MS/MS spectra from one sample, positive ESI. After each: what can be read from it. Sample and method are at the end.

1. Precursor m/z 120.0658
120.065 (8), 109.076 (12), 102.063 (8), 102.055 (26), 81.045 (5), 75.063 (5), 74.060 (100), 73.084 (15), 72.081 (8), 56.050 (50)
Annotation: Ion formula C4H10NO3+; adduct and structure open. Retention time: 19 s.
Peaks:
  56.050 C3H6N+
  74.060 C3H8NO+
  102.055 C4H8NO2+
  120.065 C4H10NO3+ (precursor)

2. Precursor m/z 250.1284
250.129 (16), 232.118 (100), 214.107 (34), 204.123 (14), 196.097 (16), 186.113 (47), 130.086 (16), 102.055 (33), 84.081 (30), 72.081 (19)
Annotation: Ion C10H20NO6+, likely [M+H]+ of C10H19NO6; structure open. Class: Carboxylic acids and derivatives. Retention time: 22 s.
Structure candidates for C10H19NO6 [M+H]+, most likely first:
  0.12 CC(C)C(NCC(=O)C(O)C(O)CO)C(=O)O
  0.03 CC(C)C(NCC1(O)OCC(O)C1O)C(=O)O (in silico)
  0.85 something else
Peaks:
  72.081 C4H10N+
  84.081 C5H10N+
  102.055 C4H8NO2+
  130.086 C6H12NO2+
  186.113 C9H16NO3+
  196.097 C10H14NO3+
  204.123 C9H18NO4+
  214.107 C10H16NO4+
  232.118 C10H18NO5+
  250.129 C10H20NO6+ (precursor)

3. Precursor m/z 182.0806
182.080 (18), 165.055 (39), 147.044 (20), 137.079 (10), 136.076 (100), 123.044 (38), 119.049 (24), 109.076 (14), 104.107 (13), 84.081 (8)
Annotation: C9H11NO3, [M+H]+: Tyrosine or an isomer (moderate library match). NC(Cc1ccc(O)cc1)C(=O)O. Compound class: Carboxylic acids and derivatives. Retention time: 20 s.
Peaks:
  119.049 C8H7O+
  123.044 C7H7O2+
  136.076 C8H10NO+
  147.044 C9H7O2+
  165.055 C9H9O3+
  182.080 C9H12NO3+ (precursor)

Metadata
Organism: Mus musculus
Mass spectrometer: Q-Exactive
Study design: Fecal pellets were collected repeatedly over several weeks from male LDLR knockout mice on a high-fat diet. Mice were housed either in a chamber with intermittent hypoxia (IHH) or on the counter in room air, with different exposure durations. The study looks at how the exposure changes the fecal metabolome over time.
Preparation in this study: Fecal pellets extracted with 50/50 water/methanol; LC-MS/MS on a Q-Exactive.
Extract: 50/50 water/methanol
Setting: On counter
Latitude and longitude as deposited: 32.84 N, 117.26 W
Dose: 4 weeks
Genotype: LDLR knockout
Medium: high-fat diet
Material: feces
Treatment: room air control
Cage: 11
Time: collection 1
Data set: Mouse Fecal Metabolites
Repository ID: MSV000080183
